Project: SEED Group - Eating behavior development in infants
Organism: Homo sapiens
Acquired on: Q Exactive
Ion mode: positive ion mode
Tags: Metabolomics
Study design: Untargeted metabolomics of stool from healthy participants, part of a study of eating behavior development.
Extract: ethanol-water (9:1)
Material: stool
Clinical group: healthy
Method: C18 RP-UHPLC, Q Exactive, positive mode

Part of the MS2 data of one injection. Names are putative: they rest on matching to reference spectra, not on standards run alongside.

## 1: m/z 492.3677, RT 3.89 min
89.060 80
128.071 265 C6H10NO2+
474.358 999 C29H48NO4+
475.361 135
Interpretation: Likely formula C29H49NO5 ([M+H]+, ion C29H50NO5+). Class: Steroids and steroid derivatives.

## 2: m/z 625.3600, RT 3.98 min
55.055 71 C4H7+
73.029 45 C3H5O2+
83.086 106 C6H11+
87.044 100 C4H7O2+
89.060 306
126.091 99 C7H12NO+
133.086 148
166.086 48 C9H12NO2+
180.102 89 C10H14NO2+
231.113 105 C13H15N2O2+
273.159 54 C16H21N2O2+
285.159 100 C17H21N2O2+
289.154 72 C16H21N2O3+
301.154 400 C17H21N2O3+
329.149 134 C18H21N2O4+
343.165 411 C19H23N2O4+
344.173 999 C19H24N2O4+•
345.177 77
468.249 873 C26H34N3O5+
469.253 114
593.333 508 C33H45N4O6+
594.336 86
Interpretation: Likely formula C34H48N4O7 ([M+H]+, ion C34H49N4O7+).

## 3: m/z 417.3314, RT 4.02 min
55.055 111 C4H7+
70.065 104 C4H8N+
72.081 459 C4H10N+
73.029 172 C3H5O2+
73.065 113 C4H9O+
81.070 119 C6H9+
83.086 133 C6H11+
86.096 75 C5H12N+
87.044 100 C4H7O2+
89.060 544
93.070 81 C7H9+
95.085 108 C7H11+
126.091 152 C7H12NO+
133.086 278
137.063 114
174.072 100
177.113 91
242.175 86 C13H24NO3+
326.155 82
381.313 97
399.324 124 C22H43N2O4+
417.332 999 C22H45N2O5+ (precursor)
Interpretation: Likely formula C22H44N2O5 ([M+H]+, ion C22H45N2O5+).

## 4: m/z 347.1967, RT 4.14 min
93.070 109 C7H9+
120.081 61 C8H10N+
133.101 83
149.096 78 C10H13O+
151.112 85 C10H15O+
162.091 51 C10H12NO+
211.133 81 C12H19O3+
228.125 41
243.149 57 C15H19N2O+
245.128 112 C14H17N2O2+
257.164 999 C16H21N2O+
258.168 69
274.167 42
283.143 48 C17H19N2O2+
301.154 323 C17H21N2O3+
302.160 87
347.197 419 C19H27N2O4+ (precursor)
Interpretation: Likely formula C19H26N2O4 ([M+H]+, ion C19H27N2O4+).

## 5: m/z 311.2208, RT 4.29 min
67.054 214 C5H7+
69.069 119 C5H9+
79.053 138 C6H7+
81.069 403 C6H9+
93.069 209
95.084 317
107.085 177 C8H11+
109.101 246 C8H13+
119.085 118 C9H11+
121.101 294 C9H13+
131.085 127 C10H11+
133.101 201
135.117 131 C10H15+
145.101 119 C11H13+
147.117 167 C11H15+
149.096 108 C10H13O+
153.091 181 C9H13O2+
167.107 163 C10H15O2+
257.189 117 C18H25O+
265.216 110 C17H29O2+
275.200 663 C18H27O2+
293.210 999 C18H29O3+
Interpretation: Composition C18H31O4+; not identified further. Class: Fatty Acyls.

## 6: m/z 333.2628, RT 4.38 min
55.055 149 C4H7+
67.055 411 C5H7+
69.070 270 C5H9+
79.054 132 C6H7+
81.070 876 C6H9+
83.086 166 C6H11+
93.070 276 C7H9+
95.085 902 C7H11+
107.085 260 C8H11+
109.101 607 C8H13+
121.101 313 C9H13+
123.117 316 C9H15+
133.101 142
135.117 336 C10H15+
147.117 143 C11H15+
161.132 177 C12H17+
243.211 171 C18H27+
261.221 319 C18H29O+
269.105 374
279.231 999 C18H31O2+
287.116 363
305.126 220
Interpretation: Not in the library, but it fragments like 13,14-dihydro Prostaglandin F1-alpha (CCCCCC(O)CCC1C(O)CC(O)C1CCCCCCC(=O)O) offset by -26.0157 = -C2H2. So [M+H]+ of C18H36O5. Treat the relationship as a lead only.

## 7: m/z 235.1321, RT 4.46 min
56.965 594
67.054 234 C5H7+
81.070 268 C6H9+
91.054 354 C7H7+
93.070 225 C7H9+
97.991 235
98.975 248
105.070 690 C8H9+
116.986 216
117.070 346 C9H9+
119.085 343 C9H11+
121.065 256 C8H9O+
129.070 314 C10H9+
131.085 471 C10H11+
133.101 844
134.996 278
142.078 480 C11H10+•
147.080 300 C10H11O+
175.112 999 C12H15O+
189.041 245
212.964 463
235.132 676 C14H19O3+ (precursor)
Interpretation: Composition C14H19O3+; not identified further.

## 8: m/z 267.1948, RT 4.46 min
67.055 209 C5H7+
79.054 196 C6H7+
81.070 263 C6H9+
83.086 196 C6H11+
91.054 154 C7H7+
93.070 337 C7H9+
95.085 226 C7H11+
107.085 324 C8H11+
119.085 188 C9H11+
121.101 726 C9H13+
131.085 114 C10H11+
133.101 310
135.117 235 C10H15+
137.096 339 C9H13O+
147.117 190 C11H15+
149.096 155 C10H13O+
151.112 232 C10H15O+
213.164 214 C16H21+
231.174 223 C16H23O+
246.137 119
249.185 999 C16H25O2+
267.195 171 C16H27O3+ (precursor)
Interpretation: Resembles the [M+H-2H2O]+ spectrum of FA 18:2;O3 (m/z 293.2111); the precursor differs by -C2H2. Ion formula C16H27O3+. The link is tentative.

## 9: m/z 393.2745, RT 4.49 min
67.054 159 C5H7+
70.065 999 C4H8N+
72.081 76 C4H10N+
79.054 97 C6H7+
81.070 88 C6H9+
87.092 449 C4H11N2+
88.076 153 C4H10NO+
93.070 109 C7H9+
95.085 79 C7H11+
107.085 107 C8H11+
109.101 154 C8H13+
121.101 143 C9H13+
147.080 68 C10H11O+
225.165 69
243.174 109 C17H23O+
253.158 66
271.169 70
328.227 145 C21H30NO2+
357.253 317 C22H33N2O2+
358.235 65
375.264 395 C22H35N2O3+
393.273 225 C22H37N2O4+ (precursor)
Interpretation: Likely formula C22H36N2O4 ([M+H]+, ion C22H37N2O4+).

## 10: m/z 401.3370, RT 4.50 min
55.055 56 C4H7+
67.054 62 C5H7+
70.065 50 C4H8N+
72.081 570 C4H10N+
73.065 77 C4H9O+
81.070 86 C6H9+
93.070 48 C7H9+
95.085 187 C7H11+
98.060 46 C5H8NO+
107.085 48 C8H11+
109.101 101 C8H13+
119.086 48 C9H11+
121.101 50 C9H13+
242.175 46 C13H24NO3+
267.232 53 C17H31O2+
348.290 116 C22H38NO2+
365.282 62
365.318 96 C22H41N2O2+
366.300 241 C22H40NO3+
383.331 201
384.309 83 C22H42NO4+
401.338 999 C22H45N2O4+ (precursor)
Interpretation: Likely formula C22H44N2O4 ([M+H]+, ion C22H45N2O4+).

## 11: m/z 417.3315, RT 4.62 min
58.066 167 C3H8N+
67.055 211 C5H7+
69.070 167 C5H9+
70.065 999 C4H8N+
81.070 359 C6H9+
83.086 216 C6H11+
86.097 172 C5H12N+
89.060 455
93.070 178 C7H9+
95.085 314 C7H11+
107.086 247 C8H11+
109.101 276 C8H13+
121.101 185 C9H13+
126.091 179 C7H12NO+
133.086 184
133.102 217
159.117 170 C12H15+
316.264 169 C21H34NO+
334.275 289 C21H36NO2+
381.313 279 C22H41N2O3+
399.323 672 C22H43N2O4+
417.336 355 C22H45N2O5+ (precursor)
Interpretation: Ion C22H45N2O5+; neutral C22H44N2O5, RDBE 2; structure open.

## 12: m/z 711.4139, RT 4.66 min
55.055 17 C4H7+
70.065 22
73.029 37 C3H5O2+
81.034 20 C5H5O+
86.096 18
87.044 105 C4H7O2+
89.060 320 C4H9O2+
91.054 20 C7H7+
93.070 41 C7H9+
102.068 22
103.039 16 C4H7O3+
105.070 19 C8H9+
107.085 18 C8H11+
113.060 14 C6H9O2+
120.081 14
126.091 23
133.086 140
143.107 15 C8H15O2+
171.138 68 C10H19O2+
177.112 46 C8H17O4+
343.168 15
711.414 999 C32H64NaO15+ (precursor)
Interpretation: Likely formula C32H64O15 ([M+Na]+, ion C32H64NaO15+). Another ion of the same compound would help confirm this.

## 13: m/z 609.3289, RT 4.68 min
55.055 97 C4H7+
73.028 82 C3H5O2+
81.070 52 C6H9+
83.086 131 C6H11+
87.044 152 C4H7O2+
89.060 484
95.086 41 C7H11+
126.091 186 C7H12NO+
133.086 258
177.112 93
213.148 69 C12H21O3+
221.092 225 C11H13N2O3+
289.155 65 C16H21N2O3+
317.149 657 C17H21N2O4+
318.154 58
331.165 463 C18H23N2O4+
466.234 45 C26H32N3O5+
484.244 999 C26H34N3O6+
485.246 134
609.328 133 C33H45N4O7+ (precursor)
Interpretation: Likely formula C33H44N4O7 ([M+H]+, ion C33H45N4O7+). Class: Tetrapyrroles and derivatives.

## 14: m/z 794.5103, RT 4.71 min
87.044 58 C4H7O2+
89.060 259 C4H9O2+
133.086 150
143.107 999 C8H15O2+
177.112 43 C8H17O4+
Interpretation: Likely formula C36H72O17 ([M+NH4]+, ion C36H76NO17+).
Possible structures for C36H72O17 [M+NH4]+ (probability): 0.15 CCCCCC(=O)OCCOCCOCCOCCOCCOCCOCCOCCOCCOCCOCCOCCOCCOCCOCCO (in silico); 0.07 CCC(C)(C)C(=O)OCCOCCOCCOCCOCCOCCOCCOCCOCCOCCOCCOCCOCCOCCOCCO; 0.78 something else

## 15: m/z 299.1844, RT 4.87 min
67.055 82 C5H7+
71.049 64 C4H7O+
79.054 253 C6H7+
81.070 252 C6H9+
89.060 66 C4H9O2+
91.054 60 C7H7+
93.070 372 C7H9+
95.086 189 C7H11+
105.070 397 C8H9+
107.086 128 C8H11+
109.101 135 C8H13+
119.086 280 C9H11+
121.101 999 C9H13+
123.080 162 C8H11O+
125.096 170 C8H13O+
133.101 353
135.117 120 C10H15+
137.133 63 C10H17+
161.133 887 C12H17+
179.143 200 C12H19O+
183.102 77 C10H15O3+
239.164 76 C14H23O3+
Interpretation: Likely formula C16H26O5 ([M+H]+, ion C16H27O5+).

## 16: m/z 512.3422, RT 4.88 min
67.055 47 C5H7+
79.054 42 C6H7+
81.070 70 C6H9+
87.044 45 C4H7O2+
89.060 265 C4H9O2+
99.044 50 C5H7O2+
107.086 47 C8H11+
109.101 57 C8H13+
133.086 176
133.101 45
150.091 75 C9H12NO+
169.122 999 C10H17O2+
170.125 41
213.148 198 C12H21O3+
225.185 43 C14H25O2+
439.296 51
457.306 91
458.309 47 C24H44NO7+
Interpretation: Likely formula C24H46O10 ([M+NH4]+, ion C24H50NO10+).

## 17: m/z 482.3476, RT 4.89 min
81.070 281 C6H9+
89.060 391
93.070 183 C7H9+
95.085 186 C7H11+
133.086 149
145.101 240 C11H13+
159.117 197 C12H15+
169.101 188 C13H13+
169.122 508 C10H17O2+
225.164 149 C17H21+
225.185 180 C14H25O2+
227.164 816 C13H23O3+
251.180 158 C19H23+
281.226 196
283.206 158
329.212 211
365.284 222 C26H37O+
411.290 999 C27H39O3+
421.182 231
422.184 191
429.299 380 C27H41O4+
447.305 190
Interpretation: Likely formula C27H44O6 ([M+NH4]+, ion C27H48NO6+).

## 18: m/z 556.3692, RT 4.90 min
89.060 207 C4H9O2+
99.044 52 C5H7O2+
133.086 110
169.122 999 C10H17O2+
213.148 91 C12H21O3+
Interpretation: Likely formula C26H50O11 ([M+NH4]+, ion C26H54NO11+).
Possible structures for C26H50O11 [M+NH4]+ (probability): 0.10 C=CCCCCCC(=O)OCCOCCOCCOCCOCCOCCOCCOCCOCCO (in silico); 0.90 something else

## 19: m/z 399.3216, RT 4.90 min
58.066 225 C3H8N+
67.055 112 C5H7+
70.065 999 C4H8N+
81.070 196 C6H9+
87.092 63 C4H11N2+
88.076 86 C4H10NO+
93.070 60 C7H9+
95.086 225 C7H11+
107.086 57 C8H11+
109.101 103 C8H13+
121.101 86 C9H13+
123.117 59 C9H15+
126.091 56 C7H12NO+
133.101 61
135.117 60 C10H15+
171.138 69 C10H19O2+
231.211 76
316.263 167 C21H34NO+
334.274 168 C21H36NO2+
363.301 768 C22H39N2O2+
364.300 68
381.312 287 C22H41N2O3+
Interpretation: Likely formula C22H42N2O4 ([M+H]+, ion C22H43N2O4+).

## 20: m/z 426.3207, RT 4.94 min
58.066 108
81.070 129 C6H9+
89.060 90
93.070 66 C7H9+
95.086 113 C7H11+
107.086 69 C8H11+
109.101 93 C8H13+
121.101 66 C9H13+
123.117 81 C9H15+
133.101 64
135.117 66 C10H15+
136.112 72
147.117 62 C11H15+
159.117 67 C12H15+
161.133 73 C12H17+
171.138 72 C10H19O2+
213.164 71 C16H21+
337.252 93 C24H33O+
355.263 999 C24H35O2+
356.267 96
373.274 473 C24H37O3+
408.326 101
Interpretation: Composition C24H44NO5+; not identified further.

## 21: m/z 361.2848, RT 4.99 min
67.055 266 C5H7+
69.070 113 C5H9+
72.081 895 C4H10N+
81.070 313 C6H9+
95.086 150 C7H11+
109.101 135 C8H13+
123.117 113 C9H15+
147.080 195 C10H11O+
163.028 257
163.075 171 C10H11O2+
175.075 175 C11H11O2+
189.043 228
207.054 605
219.091 121
227.180 112 C17H23+
245.190 203 C17H25O+
255.174 119
273.184 200 C18H25O2+
290.211 182 C18H28NO2+
333.158 120
344.259 669 C22H34NO2+
361.285 999 C22H37N2O2+ (precursor)
Interpretation: Composition C22H37N2O2+; not identified further.

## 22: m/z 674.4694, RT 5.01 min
81.070 65 C6H9+
87.044 62 C4H7O2+
89.060 365 C4H9O2+
133.086 197
163.148 53 C12H19+
177.112 45 C8H17O4+
225.185 999 C14H25O2+
226.188 53
243.195 142 C14H27O3+
Interpretation: Likely formula C32H64O13 ([M+NH4]+, ion C32H68NO13+).
Possible structures for C32H64O13 [M+NH4]+ (probability): 0.12 O=C(CCCCCCCCCCCO)OCCOCCOCCOCCOCCOCCOCCOCCOCCOCCO (in silico); 0.03 O=C(O)CCCCCCCCCCCOCCOCCOCCOCCOCCOCCOCCOCCOCCOCCO (in silico); 0.85 something else

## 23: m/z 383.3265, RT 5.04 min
67.055 85 C5H7+
70.065 213 C4H8N+
72.081 680 C4H10N+
81.070 134 C6H9+
91.054 60 C7H7+
93.070 86 C7H9+
95.049 120 C6H7O+
95.085 132 C7H11+
105.070 62 C8H9+
107.085 62 C8H11+
109.101 64 C8H13+
117.070 61 C9H9+
119.085 162 C9H11+
121.101 79 C9H13+
133.101 82
145.101 217 C11H13+
161.133 58 C12H17+
203.143 80 C14H19O+
348.290 644 C22H38NO2+
349.293 59
365.316 999 C22H41N2O2+
366.320 95
Interpretation: Likely formula C22H42N2O3 ([M+H]+, ion C22H43N2O3+).

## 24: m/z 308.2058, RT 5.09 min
57.070 62 C4H9+
139.052 127
171.138 999 C10H19O2+
172.141 44
202.104 115
Interpretation: Likely formula C14H26O6 ([M+NH4]+, ion C14H30NO6+).
Possible structures for C14H26O6 [M+NH4]+ (probability): 0.49 2-[2-(2-octanoyloxyethoxy)ethoxy]acetic acid, CCCCCCCC(=O)OCCOCCOCC(=O)O; 0.51 something else

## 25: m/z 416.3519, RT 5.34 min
70.065 24 C4H8N+
81.070 21 C6H9+
89.060 27
95.085 19 C7H11+
107.085 18 C8H11+
109.101 17 C8H13+
114.091 19 C6H12NO+
121.101 17 C9H13+
124.112 17 C8H14N+
126.128 28 C8H16N+
133.101 16
135.117 24 C10H15+
145.101 15 C11H13+
147.117 37 C11H15+
159.117 20 C12H15+
161.132 101 C12H17+
171.138 30
255.210 74 C19H27+
273.221 74 C19H29O+
357.279 33
398.342 91 C27H44NO+
416.352 999 C27H46NO2+ (precursor)
Interpretation: Formula C27H45NO2, ion [M+H]+. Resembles Tomatidine (CC1CCC2(NC1)OC1CC3C4CCC5CC(O)CCC5(C)C4CCC3(C)C1C2C) but not peak for peak; possibly an isomer.
